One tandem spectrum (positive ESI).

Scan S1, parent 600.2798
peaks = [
    (67.0543,10,"C5H7+"),
    (69.0699,25,"C5H9+"),
    (81.0698,14,"C6H9+"),
    (85.0646,9,"C5H9O+"),
    (93.0698,7,"C7H9+"),
    (95.0853,10,"C7H11+"),
    (111.0803,15,"C7H11O+"),
    (115.0753,7,"C6H11O2+"),
    (138.0910,18),
    (363.1576,7,"C23H23O4+"),
    (391.1537,10,"C24H23O5+"),
    (409.1656,7,"C24H25O6+"),
    (477.2297,8),
    (487.2120,25,"C30H31O6+"),
    (505.2226,100,"C30H33O7+ (C2H9NO3 lost)"),
    (506.2249,15),
    (523.2378,18,"C26H37NO10+•"),
    (565.2408,12,"C32H37O9+ (H2O + NH3 lost)")
]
C32H42NO10+; most likely C32H38O10 as [M+NH4]+. No structure assigned. This ion alone may not settle the call. (p = 0.90). RT = 7.0 min

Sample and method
Source: Alternaria
Mass spectrometer: Q Exactive
Study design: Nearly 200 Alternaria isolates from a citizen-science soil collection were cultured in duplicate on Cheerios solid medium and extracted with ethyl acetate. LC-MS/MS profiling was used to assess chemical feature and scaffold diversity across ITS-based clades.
Extract: ethyl acetate
Method: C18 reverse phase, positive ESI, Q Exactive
Material: fungal culture extract
Time: 3 weeks
Title: Chemical and Genetic Fungal Diversity
